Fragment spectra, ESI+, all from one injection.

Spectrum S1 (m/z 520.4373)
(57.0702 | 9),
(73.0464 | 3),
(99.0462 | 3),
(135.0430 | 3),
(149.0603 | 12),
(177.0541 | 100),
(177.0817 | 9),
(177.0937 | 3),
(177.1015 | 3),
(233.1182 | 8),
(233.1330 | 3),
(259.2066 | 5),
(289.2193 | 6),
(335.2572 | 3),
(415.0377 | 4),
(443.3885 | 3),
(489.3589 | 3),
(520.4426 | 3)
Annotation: Likely formula C32H54O4 ([M+NH4]+, ion C32H58NO4+). Confidence 0.95. Retention 16.2 min.
Annotated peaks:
- 57.0702: C4H9+
- 149.0603: C9H9O2+
- 177.0541: C10H9O3+
- 233.1182: C14H17O3+
- 259.2066: C18H27O+

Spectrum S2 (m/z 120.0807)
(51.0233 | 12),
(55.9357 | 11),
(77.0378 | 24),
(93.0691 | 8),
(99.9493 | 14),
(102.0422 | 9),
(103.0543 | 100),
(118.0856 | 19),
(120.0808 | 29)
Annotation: The ion is C8H10N+. Confidence 1.00. Retention 1.5 min.
Annotated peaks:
- 51.0233: C4H3+ loss of C4H7N
- 77.0378: C6H5+ loss of C2H5N
- 93.0691: C7H9+ loss of HCN
- 103.0543: C8H7+ loss of NH3
- 120.0808: C8H10N+ precursor

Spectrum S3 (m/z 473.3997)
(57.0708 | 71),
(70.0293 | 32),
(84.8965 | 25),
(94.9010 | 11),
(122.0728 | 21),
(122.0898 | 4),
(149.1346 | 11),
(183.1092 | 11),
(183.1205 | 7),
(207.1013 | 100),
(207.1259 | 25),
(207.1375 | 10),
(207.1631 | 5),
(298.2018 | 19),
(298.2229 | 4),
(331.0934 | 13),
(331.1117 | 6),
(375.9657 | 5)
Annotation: [M+H]+ of C31H52O3: alpha-TOCHOPHERYL ACETATE, CC(=O)Oc1c(C)c(C)c2c(c1C)CCC(C)(CCCC(C)CCCC(C)CCCC(C)C)O2, or an isomer much like it. Class: Prenol lipids. Confidence 0.95. Retention 3.5 min.
Annotated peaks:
- 57.0708: C4H9+
- 122.0728: C8H10O+•
- 207.1013: C12H15O3+
- 207.1375: C13H19O2+
Possible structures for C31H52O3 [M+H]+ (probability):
- alpha-TOCHOPHERYL ACETATE, CC(=O)Oc1c(C)c(C)c2c(c1C)CCC(C)(CCCC(C)CCCC(C)CCCC(C)C)O2: 0.44
- not listed: 0.56

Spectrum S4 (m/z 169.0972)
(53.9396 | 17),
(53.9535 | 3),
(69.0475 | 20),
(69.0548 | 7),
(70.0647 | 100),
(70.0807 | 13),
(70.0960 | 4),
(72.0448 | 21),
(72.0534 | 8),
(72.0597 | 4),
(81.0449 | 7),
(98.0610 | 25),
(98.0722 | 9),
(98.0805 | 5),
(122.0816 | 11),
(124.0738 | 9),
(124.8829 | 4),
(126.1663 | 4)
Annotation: Likely formula C8H12N2O2 ([M+H]+, ion C8H13N2O2+). Confidence 0.92. Retention 1.3 min.
Annotated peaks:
- 70.0647: C4H8N+ loss of C4H5NO2
- 72.0448: C3H6NO+ loss of C5H7NO
- 81.0449: C4H5N2+ loss of C4H8O2
- 98.0610: C5H8NO+ loss of C3H5NO

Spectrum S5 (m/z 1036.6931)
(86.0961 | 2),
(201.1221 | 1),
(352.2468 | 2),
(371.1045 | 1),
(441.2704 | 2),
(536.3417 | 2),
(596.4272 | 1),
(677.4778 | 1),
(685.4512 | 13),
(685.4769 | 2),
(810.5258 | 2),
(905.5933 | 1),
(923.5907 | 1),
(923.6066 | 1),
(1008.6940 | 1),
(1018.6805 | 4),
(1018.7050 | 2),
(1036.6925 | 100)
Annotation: [M+H]+ of C53H93N7O13: Surfactin C, CC(C)CCCCCCCCCC1CC(O)=NC(CCC(=O)O)C(O)=NC(CC(C)C)C(O)=NC(CC(C)C)C(O)=NC(C(C)C)C(O)=NC(CC(=O)O)C(O)=NC(CC(C)C)C(O)=NC(CC(C)C)C(=O)O1, or an isomer much like it. Class: Peptidomimetics. Confidence 0.94. Retention 16.6 min.
Annotated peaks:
- 86.0961: C5H12N+
- 923.5907: C48H83N4O13+ loss of C5H11N3
- 1008.6940: C52H94N7O12+ loss of CO
- 1018.6805: C53H92N7O12+ loss of H2O
- 1036.6925: C53H94N7O13+ precursor
Possible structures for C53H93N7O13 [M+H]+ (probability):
- Surfactin C, CC(C)CCCCCCCCCC1CC(O)=NC(CCC(=O)O)C(O)=NC(CC(C)C)C(O)=NC(CC(C)C)C(O)=NC(C(C)C)C(O)=NC(CC(=O)O)C(O)=NC(CC(C)C)C(O)=NC(CC(C)C)C(=O)O1: 0.45
- CC(C)CCCCCCCCCCC1OC(=O)C(CC(C)C)NC(=O)C(CC(C)C)NC(=O)C(CC(=O)O)NC(=O)C(C(C)C)NC(=O)C(CC(C)C)NC(=O)C(CC(C)C)NC(=O)C(CCC(=O)O)NC1=O: 0.23
- Esperin, CCCCCCCCCCCCC1CC(=O)NC(CCC(=O)O)C(=O)NC(CC(C)C)C(=O)NC(CC(C)C)C(=O)NC(C(C)C)C(=O)NC(C(=O)NC(CC(C)C)C(=O)NC(CC(C)C)C(=O)O)CC(=O)O1: 0.05
- CCC(C)CCCCCCCCC1CC(O)=NC(CCC(=O)O)C(O)=NC(CC(C)C)C(O)=NC(CC(C)C)C(O)=NC(C(C)C)C(O)=NC(CC(=O)O)C(O)=NC(CC(C)C)C(O)=NC(CC(C)C)C(=O)O1: 0.05
- CCCCCCCCCCCCC1CC(=O)NC(CCC(=O)O)C(=O)NC(CC(C)C)C(=O)NC(CC(C)C)C(=O)NC(C(C)C)C(=O)NC(CC(=O)O)C(=O)NC(CC(C)C)C(=O)NC(CC(C)C)C(=O)O1: 0.04
- not listed: 0.18

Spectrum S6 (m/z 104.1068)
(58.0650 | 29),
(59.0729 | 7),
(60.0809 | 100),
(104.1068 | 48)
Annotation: [M]+ of C5H14NO: Choline, C[N+](C)(C)CCO. Class: Organonitrogen compounds. Confidence 0.93. Retention 0.6 min.
Annotated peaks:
- 58.0650: C3H8N+ dimethyliminium
- 60.0809: C3H10N+ protonated trimethylamine
- 104.1068: C5H14NO+ precursor
Possible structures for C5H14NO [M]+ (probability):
- Choline, C[N+](C)(C)CCO: 0.93
- not listed: 0.07

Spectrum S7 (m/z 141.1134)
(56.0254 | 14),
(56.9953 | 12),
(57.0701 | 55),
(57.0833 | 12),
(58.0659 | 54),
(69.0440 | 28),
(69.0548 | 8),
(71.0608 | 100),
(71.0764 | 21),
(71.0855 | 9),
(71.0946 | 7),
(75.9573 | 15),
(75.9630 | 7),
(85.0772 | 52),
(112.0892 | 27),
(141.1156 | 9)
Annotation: The ion is C6H13N4+. Confidence 1.00. Retention 15.8 min.
Annotated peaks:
- 57.0701: C4H9+ loss of C2H4N4
- 58.0659: C3H8N+ loss of C3H5N3
- 69.0440: C3H5N2+ loss of C3H8N2
- 71.0608: C3H7N2+ loss of C3H6N2

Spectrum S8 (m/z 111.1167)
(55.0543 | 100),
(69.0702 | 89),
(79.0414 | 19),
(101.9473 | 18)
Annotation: The ion is C8H15+. Confidence 1.00. Retention 14.0 min.
Annotated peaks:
- 55.0543: C4H7+ loss of C4H8
- 69.0702: C5H9+ loss of C3H6

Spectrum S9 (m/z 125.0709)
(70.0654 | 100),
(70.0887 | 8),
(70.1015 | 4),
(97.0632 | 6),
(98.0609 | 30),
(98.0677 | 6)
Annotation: Likely formula C6H8N2O ([M+H]+, ion C6H9N2O+). Confidence 0.97. Retention 1.1 min.
Annotated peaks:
- 70.0654: C4H8N+ loss of C2HNO
- 98.0609: C5H8NO+ loss of HCN
Possible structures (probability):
- piracetam, NC(=O)CN1CCCC1=O as [M+H-H2O]+: 0.13
- N#CCN1C=COCC1 as [M+H]+ (in silico): 0.03
- not listed: 0.84

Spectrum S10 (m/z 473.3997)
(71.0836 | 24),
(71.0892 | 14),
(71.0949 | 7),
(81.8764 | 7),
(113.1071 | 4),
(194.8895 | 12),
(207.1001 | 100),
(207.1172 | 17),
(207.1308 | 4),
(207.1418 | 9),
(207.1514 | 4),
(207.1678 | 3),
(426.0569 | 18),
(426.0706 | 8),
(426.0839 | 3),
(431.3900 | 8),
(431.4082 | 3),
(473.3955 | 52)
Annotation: [M+H]+ of C31H52O3: alpha-TOCHOPHERYL ACETATE, CC(=O)Oc1c(C)c(C)c2c(c1C)CCC(C)(CCCC(C)CCCC(C)CCCC(C)C)O2, or an isomer much like it. Class: Prenol lipids. Confidence 0.95. Retention 1.9 min.
Annotated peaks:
- 207.1001: C12H15O3+
- 207.1172: C16H15+
- 431.3900: C29H51O2+ loss of C2H2O
- 473.3955: C31H53O3+ precursor
Possible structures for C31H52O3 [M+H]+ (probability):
- alpha-TOCHOPHERYL ACETATE, CC(=O)Oc1c(C)c(C)c2c(c1C)CCC(C)(CCCC(C)CCCC(C)CCCC(C)C)O2: 0.44
- CC(=O)Oc1c(C)c(C)c2c(c1C)CC(C)(C)C(CCC(C)CCCC(C)CCCC(C)C)O2: 0.04
- CC(=O)Oc1c(C)c(C)c2c(c1C)C(CCC(C)CCCC(C)CCCC(C)C)C(C)(C)CO2: 0.03
- not listed: 0.49

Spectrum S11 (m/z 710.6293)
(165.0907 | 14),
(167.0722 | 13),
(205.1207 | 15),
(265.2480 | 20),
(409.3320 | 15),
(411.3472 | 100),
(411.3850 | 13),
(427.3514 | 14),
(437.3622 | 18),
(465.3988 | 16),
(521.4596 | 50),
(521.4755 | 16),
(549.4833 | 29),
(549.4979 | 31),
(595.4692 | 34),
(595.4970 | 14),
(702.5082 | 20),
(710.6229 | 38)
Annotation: triacylglycerol; TG 40:1; C43H80O6; [M+NH4]+. Sum composition; the individual chains are not resolved. Retention 15.9 min.
Annotated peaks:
- 165.0907: C10H13O2+
- 167.0722: C12H9N+•
- 409.3320: C25H45O4+
- 411.3472: C25H47O4+
- 411.3850: C26H51O3+
- 437.3622: C27H49O4+
- 710.6229: C43H84NO6+ precursor

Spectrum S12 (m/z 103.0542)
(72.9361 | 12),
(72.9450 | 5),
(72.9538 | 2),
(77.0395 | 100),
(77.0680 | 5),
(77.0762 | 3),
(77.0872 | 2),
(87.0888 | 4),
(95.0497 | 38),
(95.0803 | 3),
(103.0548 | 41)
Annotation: The ion is C8H7+. This ion alone may not settle the call. Confidence 0.98. Retention 1.5 min.
Annotated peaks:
- 77.0395: C6H5+ loss of C2H2
- 103.0548: C8H7+ precursor

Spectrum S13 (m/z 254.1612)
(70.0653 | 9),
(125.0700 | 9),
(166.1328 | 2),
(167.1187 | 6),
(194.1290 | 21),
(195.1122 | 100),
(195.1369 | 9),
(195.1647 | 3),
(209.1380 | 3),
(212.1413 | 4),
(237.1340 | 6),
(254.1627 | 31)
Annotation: The ion is C11H20N5O2+. Class: Carboxylic acids and derivatives. Confidence 1.00. Retention 1.0 min.
Annotated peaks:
- 70.0653: C4H8N+ loss of C7H12N4O2
- 125.0700: C6H9N2O+ loss of C5H11N3O
- 167.1187: C9H15N2O+ loss of C2H5N3O
- 194.1290: C10H16N3O+ loss of CH4N2O
- 195.1122: C10H15N2O2+ loss of CH5N3
- 237.1340: C11H17N4O2+ loss of NH3
- 254.1627: C11H20N5O2+ precursor

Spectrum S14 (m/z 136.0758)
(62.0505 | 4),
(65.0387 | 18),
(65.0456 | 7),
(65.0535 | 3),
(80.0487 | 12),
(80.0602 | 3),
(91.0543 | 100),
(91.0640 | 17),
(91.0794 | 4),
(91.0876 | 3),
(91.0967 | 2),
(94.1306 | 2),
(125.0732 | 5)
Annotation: The ion is C8H10NO+. May be an in-source fragment. Confidence 1.00. Retention 0.9 min.
Annotated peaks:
- 65.0387: C5H5+ loss of C3H5NO
- 80.0487: C5H6N+ loss of C3H4O
- 91.0543: C7H7+ loss of CH3NO

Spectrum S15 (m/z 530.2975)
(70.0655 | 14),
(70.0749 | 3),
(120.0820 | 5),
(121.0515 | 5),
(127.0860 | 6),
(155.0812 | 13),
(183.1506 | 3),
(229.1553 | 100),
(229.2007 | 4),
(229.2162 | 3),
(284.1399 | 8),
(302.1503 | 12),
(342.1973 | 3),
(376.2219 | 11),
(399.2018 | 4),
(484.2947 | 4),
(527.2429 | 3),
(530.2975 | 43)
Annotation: Likely formula C27H39N5O6 ([M+H]+, ion C27H40N5O6+). Class: Polypeptides. Confidence 0.97. Retention 5.8 min.
Annotated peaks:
- 70.0655: C4H8N+
- 121.0515: C5H5N4+
- 127.0860: C6H11N2O+
- 155.0812: C7H11N2O2+
- 229.1553: C11H21N2O3+
- 229.2007: C11H25N4O+
- 284.1399: C16H18N3O2+
- 302.1503: C16H20N3O3+
- 376.2219: C20H30N3O4+ loss of C7H10N2O2
- 530.2975: C27H40N5O6+ precursor
Possible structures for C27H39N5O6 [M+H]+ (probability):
- CCC(C)C(NC(=O)C1CCCN1C(=O)C(Cc1ccccc1)NC(=O)C1CCCN1C(=O)CN)C(=O)O: 0.49
- CC(C)CC(NC(=O)C1CCCN1C(=O)C(Cc1ccccc1)NC(=O)C1CCCN1C(=O)CN)C(=O)O: 0.21
- not listed: 0.30

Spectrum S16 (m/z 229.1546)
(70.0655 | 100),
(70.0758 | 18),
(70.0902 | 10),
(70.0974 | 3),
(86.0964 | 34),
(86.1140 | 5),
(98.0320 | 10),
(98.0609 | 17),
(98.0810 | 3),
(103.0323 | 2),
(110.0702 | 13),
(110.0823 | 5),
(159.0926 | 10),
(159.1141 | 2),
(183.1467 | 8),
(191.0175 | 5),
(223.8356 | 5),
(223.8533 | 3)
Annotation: Likely formula C11H20N2O3 ([M+H]+, ion C11H21N2O3+). Class: Carboxylic acids and derivatives. Confidence 0.94. Retention 5.3 min.
Annotated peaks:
- 70.0655: C4H8N+ loss of C7H13NO3
- 86.0964: C5H12N+ loss of C6H9NO3
- 98.0609: C5H8NO+ loss of C6H13NO2
Possible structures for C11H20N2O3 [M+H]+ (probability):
- Pro-ile, CCC(C)C(NC(=O)C1CCCN1)C(=O)O: 0.31
- not listed: 0.69

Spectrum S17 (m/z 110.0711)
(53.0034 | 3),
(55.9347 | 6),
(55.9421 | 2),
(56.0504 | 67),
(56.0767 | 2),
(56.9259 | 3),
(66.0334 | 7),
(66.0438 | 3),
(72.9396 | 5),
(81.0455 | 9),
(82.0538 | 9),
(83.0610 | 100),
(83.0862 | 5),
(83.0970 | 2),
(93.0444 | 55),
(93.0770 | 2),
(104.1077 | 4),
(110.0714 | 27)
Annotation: The ion is C5H8N3+. May be an in-source fragment. Confidence 1.00. Retention 0.7 min.
Annotated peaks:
- 56.0504: C3H6N+ loss of C2H2N2
- 66.0334: C4H4N+ loss of CH4N2
- 81.0455: C4H5N2+ loss of CH3N
- 83.0610: C4H7N2+ loss of HCN
- 93.0444: C5H5N2+ loss of NH3
- 110.0714: C5H8N3+ precursor

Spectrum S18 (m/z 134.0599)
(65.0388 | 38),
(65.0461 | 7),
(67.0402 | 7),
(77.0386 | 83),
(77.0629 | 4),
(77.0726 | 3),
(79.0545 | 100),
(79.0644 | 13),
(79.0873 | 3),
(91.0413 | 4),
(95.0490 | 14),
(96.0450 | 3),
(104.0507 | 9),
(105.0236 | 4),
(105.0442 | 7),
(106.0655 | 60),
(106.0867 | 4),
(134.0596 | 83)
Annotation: The ion is C8H8NO+. Confidence 0.98. Retention 9.8 min.
Annotated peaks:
- 65.0388: C5H5+ loss of C3H3NO
- 77.0386: C6H5+ loss of C2H3NO
- 79.0545: C6H7+ loss of C2HNO
- 95.0490: C6H7O+ loss of C2HN
- 106.0655: C7H8N+ loss of CO
- 134.0596: C8H8NO+ precursor

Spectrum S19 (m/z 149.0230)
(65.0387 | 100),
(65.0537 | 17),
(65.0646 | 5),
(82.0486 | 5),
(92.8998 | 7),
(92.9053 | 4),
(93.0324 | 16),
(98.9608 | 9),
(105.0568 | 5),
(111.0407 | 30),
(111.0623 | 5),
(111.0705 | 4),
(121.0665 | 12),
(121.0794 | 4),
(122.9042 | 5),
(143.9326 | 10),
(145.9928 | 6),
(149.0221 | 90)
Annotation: The ion is C8H5O3+. Confidence 0.99. Retention 14.4 min.
Annotated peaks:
- 65.0387: C5H5+ loss of C3O3
- 93.0324: C6H5O+ loss of C2O2
- 149.0221: C8H5O3+ precursor

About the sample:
Organism: Bacillus subtilis
Instrument: 6545 Q-TOF LC/MS
Preparation in this study: Culture extracts analysed by LC-MS/MS on an Agilent 6545 Q-TOF.
Strain: NCIB 3610
Project: Bacillus subtilis 3610 TTC induction preliminary results v1
